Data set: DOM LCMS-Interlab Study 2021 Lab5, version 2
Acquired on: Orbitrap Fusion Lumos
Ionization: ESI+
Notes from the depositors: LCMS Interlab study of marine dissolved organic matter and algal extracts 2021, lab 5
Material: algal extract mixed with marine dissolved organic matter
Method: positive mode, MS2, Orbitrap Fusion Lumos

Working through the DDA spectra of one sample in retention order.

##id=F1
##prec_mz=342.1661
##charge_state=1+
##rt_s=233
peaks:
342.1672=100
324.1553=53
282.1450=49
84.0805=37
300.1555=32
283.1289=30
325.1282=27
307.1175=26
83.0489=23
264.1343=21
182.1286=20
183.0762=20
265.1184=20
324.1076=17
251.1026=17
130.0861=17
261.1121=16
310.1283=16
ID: C15H24N3O6+; most likely C15H23N3O6 as [M+H]+. No structure assigned.
Assigned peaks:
- 83.0489: C5H7O+
- 84.0805: C5H10N+
- 130.0861: C6H12NO2+
- 182.1286: C9H16N3O+
- 183.0762: C8H11N2O3+
- 251.1026: C12H15N2O4+ loss of C3H9NO2
- 264.1343: C13H18N3O3+ loss of C2H6O3
- 265.1184: C13H17N2O4+ loss of C2H7NO2
- 282.1450: C13H20N3O4+ loss of C2H4O2
- 283.1289: C13H19N2O5+ loss of C2H5NO
- 300.1555: C13H22N3O5+ loss of C2H2O
- 324.1553: C15H22N3O5+ loss of H2O
- 342.1672: C15H24N3O6+ precursor

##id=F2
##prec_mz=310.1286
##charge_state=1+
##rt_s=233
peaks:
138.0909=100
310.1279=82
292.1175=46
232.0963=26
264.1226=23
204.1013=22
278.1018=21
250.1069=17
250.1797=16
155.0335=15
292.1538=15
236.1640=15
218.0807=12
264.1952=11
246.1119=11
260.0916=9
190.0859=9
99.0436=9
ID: The ion is C15H20NO6+.
Assigned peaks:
- 99.0436: C5H7O2+
- 138.0909: C8H12NO+
- 155.0335: C7H7O4+
- 190.0859: C11H12NO2+
- 204.1013: C12H14NO2+
- 218.0807: C12H12NO3+ loss of C3H8O3
- 232.0963: C13H14NO3+ loss of C2H6O3
- 246.1119: C14H16NO3+ loss of CH2O2 + H2O
- 250.1069: C13H16NO4+ loss of C2H4O2
- 260.0916: C14H14NO4+ loss of CH6O2
- 264.1226: C14H18NO4+ loss of CH2O2
- 278.1018: C14H16NO5+ loss of CH4O
- 292.1175: C15H18NO5+ loss of H2O
- 310.1279: C15H20NO6+ precursor

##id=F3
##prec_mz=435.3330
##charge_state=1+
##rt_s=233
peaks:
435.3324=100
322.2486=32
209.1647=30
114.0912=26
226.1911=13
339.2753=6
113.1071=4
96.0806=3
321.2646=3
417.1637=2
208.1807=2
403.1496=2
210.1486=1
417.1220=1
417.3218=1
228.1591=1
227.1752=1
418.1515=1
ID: Best ion formula, uncertain: C24H43N4O3+.
Assigned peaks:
- 96.0806: C6H10N+
- 113.1071: C6H13N2+
- 114.0912: C6H12NO+
- 208.1807: C12H22N3+
- 209.1647: C12H21N2O+
- 210.1486: C12H20NO2+
- 226.1911: C12H24N3O+
- 321.2646: C18H33N4O+
- 322.2486: C18H32N3O2+
- 339.2753: C18H35N4O2+ loss of C6H8O
- 435.3324: C24H43N4O3+ precursor

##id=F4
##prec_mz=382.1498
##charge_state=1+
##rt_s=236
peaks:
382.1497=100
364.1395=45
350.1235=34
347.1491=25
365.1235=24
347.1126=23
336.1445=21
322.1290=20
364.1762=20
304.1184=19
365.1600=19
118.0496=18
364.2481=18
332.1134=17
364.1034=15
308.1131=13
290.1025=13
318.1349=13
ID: The ion is C18H24NO8+.
Assigned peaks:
- 118.0496: C4H8NO3+
- 290.1025: C15H16NO5+ loss of C3H8O3
- 304.1184: C16H18NO5+ loss of C2H6O3
- 308.1131: C15H18NO6+ loss of C3H6O2
- 336.1445: C17H22NO6+ loss of CH2O2
- 347.1126: C18H19O7+ loss of H2O + NH3
- 350.1235: C17H20NO7+ loss of CH4O
- 364.1395: C18H22NO7+ loss of H2O
- 365.1235: C18H21O8+ loss of NH3
- 382.1497: C18H24NO8+ precursor

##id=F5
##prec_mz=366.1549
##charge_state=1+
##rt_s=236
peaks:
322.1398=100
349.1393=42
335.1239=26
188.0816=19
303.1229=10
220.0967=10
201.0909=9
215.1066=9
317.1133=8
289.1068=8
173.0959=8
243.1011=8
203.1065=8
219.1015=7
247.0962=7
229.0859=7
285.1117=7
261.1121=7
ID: C18H24NO7+; most likely C18H20O7 as [M+NH4]+. No structure assigned.
Assigned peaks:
- 173.0959: C12H13O+
- 201.0909: C13H13O2+
- 203.1065: C13H15O2+
- 215.1066: C14H15O2+
- 219.1015: C13H15O3+
- 220.0967: C12H14NO3+
- 229.0859: C14H13O3+
- 243.1011: C15H15O3+
- 247.0962: C14H15O4+
- 261.1121: C15H17O4+
- 285.1117: C17H17O4+ loss of CH7NO3
- 289.1068: C16H17O5+ loss of C2H7NO2
- 303.1229: C17H19O5+ loss of CH5NO2
- 322.1398: C17H22O6+•

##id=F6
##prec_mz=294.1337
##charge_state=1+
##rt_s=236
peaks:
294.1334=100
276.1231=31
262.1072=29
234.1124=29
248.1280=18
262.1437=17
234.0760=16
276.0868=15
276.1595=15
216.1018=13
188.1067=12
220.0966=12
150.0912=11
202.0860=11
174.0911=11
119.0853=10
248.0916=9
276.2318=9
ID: The ion is C15H20NO5+.
Assigned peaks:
- 119.0853: C9H11+
- 150.0912: C9H12NO+
- 174.0911: C11H12NO+
- 188.1067: C12H14NO+
- 202.0860: C12H12NO2+ loss of C3H8O3
- 216.1018: C13H14NO2+ loss of C2H6O3
- 220.0966: C12H14NO3+ loss of C3H6O2
- 234.0760: C12H12NO4+ loss of C3H8O
- 234.1124: C13H16NO3+ loss of C2H4O2
- 248.0916: C13H14NO4+ loss of C2H6O
- 248.1280: C14H18NO3+ loss of CH2O2
- 262.1072: C14H16NO4+ loss of CH4O
- 276.1231: C15H18NO4+ loss of H2O
- 294.1334: C15H20NO5+ precursor

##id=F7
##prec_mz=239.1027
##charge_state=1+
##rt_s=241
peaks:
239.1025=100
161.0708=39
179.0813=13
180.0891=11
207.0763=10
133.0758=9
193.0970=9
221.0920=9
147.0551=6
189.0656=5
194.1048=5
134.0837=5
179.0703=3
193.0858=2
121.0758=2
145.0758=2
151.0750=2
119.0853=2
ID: The ion is C11H15N2O4+.
Assigned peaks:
- 119.0853: C9H11+
- 121.0758: C7H9N2+
- 133.0758: C8H9N2+
- 134.0837: C8H10N2+•
- 145.0758: C9H9N2+ loss of C2H6O4
- 147.0551: C8H7N2O+ loss of C3H8O3
- 151.0750: C9H11O2+ loss of C2H4N2O2
- 161.0708: C9H9N2O+ loss of C2H6O3
- 179.0703: C10H11O3+ loss of CH4N2O
- 179.0813: C9H11N2O2+ loss of C2H4O2
- 180.0891: C9H12N2O2+•
- 189.0656: C10H9N2O2+ loss of CH6O2
- 193.0970: C10H13N2O2+ loss of CH2O2
- 194.1048: C10H14N2O2+•
- 207.0763: C10H11N2O3+ loss of CH4O
- 221.0920: C11H13N2O3+ loss of H2O
- 239.1025: C11H15N2O4+ precursor

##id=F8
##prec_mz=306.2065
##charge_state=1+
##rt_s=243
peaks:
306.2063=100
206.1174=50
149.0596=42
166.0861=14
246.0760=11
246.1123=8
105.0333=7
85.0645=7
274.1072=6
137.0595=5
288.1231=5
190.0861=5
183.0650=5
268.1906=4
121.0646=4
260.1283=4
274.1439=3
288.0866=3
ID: C18H28NO3+; most likely C18H27NO3 as [M+H]+. No structure assigned.
Assigned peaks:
- 85.0645: C5H9O+
- 105.0333: C7H5O+
- 121.0646: C8H9O+
- 137.0595: C8H9O2+
- 149.0596: C9H9O2+
- 166.0861: C9H12NO2+
- 190.0861: C11H12NO2+
- 206.1174: C12H16NO2+
- 268.1906: C15H26NO3+ loss of C3H2
- 306.2063: C18H28NO3+ precursor
Chance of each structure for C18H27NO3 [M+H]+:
- CC1(C)CC(O)CC(C)(C)N1CCOC(=O)c1ccccc1 (in silico), p=0.13
- none of these, p=0.87
